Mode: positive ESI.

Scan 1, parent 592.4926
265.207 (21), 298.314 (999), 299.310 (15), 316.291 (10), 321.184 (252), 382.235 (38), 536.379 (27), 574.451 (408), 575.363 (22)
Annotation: No annotation. Observed at 890 s.

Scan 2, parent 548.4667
219.174 (106, C15H23O+), 270.279 (315, C17H36NO+), 288.290 (8), 305.211 (24, C19H29O3+), 376.394 (8), 492.405 (12), 548.467 (999, C34H62NO4+ precursor)
Annotation: Formula only (level 4): ion C34H62NO4+; adduct uncertain. Observed at 883 s.

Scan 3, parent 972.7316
107.969 (41), 157.049 (26), 184.073 (81), 252.268 (85, C17H34N+), 264.268 (999, C18H34N+), 282.279 (158, C18H36NO+), 346.338 (23), 424.365 (25), 444.929 (24), 523.430 (35), 523.551 (24), 630.624 (72), 669.346 (25), 972.746 (133)
Annotation: C54H102NO13+; most likely C54H101NO13 as [M+H]+. No structure assigned. Likely class: Sphingolipids. Observed at 1372 s.

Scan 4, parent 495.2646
327.079 (133, C18H16O4P+), 328.082 (29), 383.141 (570, C22H24O4P+), 384.145 (145), 439.204 (999, C26H32O4P+), 440.207 (313), 441.210 (27), 495.267 (811, C30H40O4P+ precursor)
Annotation: The ion is C30H40O4P+. Likely class: Organic phosphoric acids and derivatives. Observed at 1258 s.

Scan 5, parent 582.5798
270.279 (10), 298.310 (387, C19H40NO+), 299.314 (48), 311.294 (295, C20H39O2+), 312.298 (40), 316.321 (19, C19H42NO2+), 339.326 (8), 582.582 (999, C37H76NO3+ precursor)
Annotation: The ion is C37H76NO3+. Observed at 1488 s.

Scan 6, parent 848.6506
184.073 (999, C5H15NO4P+), 526.374 (183), 562.442 (50), 664.718 (34), 665.675 (33), 788.689 (635), 789.672 (475), 790.539 (11)
Annotation: Level 3: PC O-42:6 | C50H90NO7P | [M+H]+. Observed at 1352 s.

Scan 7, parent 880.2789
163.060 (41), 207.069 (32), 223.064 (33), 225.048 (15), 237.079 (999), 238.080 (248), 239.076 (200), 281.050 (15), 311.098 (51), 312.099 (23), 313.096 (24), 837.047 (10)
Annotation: Unknown. Observed at 1298 s.

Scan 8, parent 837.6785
146.982 (145, C2H5NaO4P+), 614.623 (28), 632.635 (24), 654.616 (999), 655.619 (353), 778.608 (382, C44H86NNaO6P+), 779.613 (149), 837.682 (28, C47H95N2NaO6P+ precursor)
Annotation: The ion is C47H95N2NaO6P+. Observed at 1442 s.

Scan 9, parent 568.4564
115.075 (10), 169.086 (24), 197.081 (50, C10H13O4+), 241.107 (10), 297.170 (69, C16H25O5+), 298.176 (7), 298.310 (627, C19H40NO+), 299.314 (53), 316.321 (22), 550.448 (11), 568.457 (999, C33H62NO6+ precursor)
Annotation: Formula C33H61NO6 ([M+H]+), rings plus double bonds: 4. No structure assigned. Observed at 921 s.

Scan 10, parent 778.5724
91.054 (64, C7H7+), 93.070 (68, C7H9+), 95.085 (69, C7H11+), 105.070 (57, C8H9+), 107.085 (57, C8H11+), 119.085 (79, C9H11+), 121.101 (53, C9H13+), 131.085 (51, C10H11+), 133.101 (71, C10H13+), 294.315 (181, C20H40N+), 361.273 (108, C23H37O3+), 387.289 (999, C25H39O3+), 392.292 (223, C20H43NO4P+), 418.307 (44, C22H45NO4P+)
Annotation: The ion is C45H81NO7P+. Observed at 1305 s.

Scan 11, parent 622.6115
148.083 (61), 154.824 (45), 159.036 (45), 236.237 (138, C16H30N+), 264.268 (340, C18H34N+), 282.279 (537, C18H36NO+), 296.255 (44), 300.289 (999, C18H38NO2+), 325.702 (47), 367.357 (129, C24H47O2+), 418.479 (50)
Annotation: Fragments are those of a ceramide. Mass fits Cer 40:1;O2, C40H79NO3, as [M+H]+. Observed at 1461 s.

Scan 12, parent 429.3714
149.096 (68, C10H13O+), 163.112 (184, C11H15O+), 165.091 (999, C10H13O2+), 175.112 (60, C12H15O+), 177.091 (100, C11H13O2+), 185.154 (76, C11H21O2+), 191.107 (116, C12H15O2+), 205.122 (146, C13H17O2+), 219.138 (115, C14H19O2+), 233.154 (63, C15H21O2+), 270.279 (90), 289.216 (45, C19H29O2+), 401.342 (51, C27H45O2+), 429.373 (366, C29H49O2+ precursor)
Annotation: The ion is C29H49O2+. Likely class: Prenol lipids. Observed at 944 s.

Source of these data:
Source: Homo sapiens
Extract: modified Folch chloroform/methanol
Method: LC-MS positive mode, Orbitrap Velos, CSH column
Material: plasma
Data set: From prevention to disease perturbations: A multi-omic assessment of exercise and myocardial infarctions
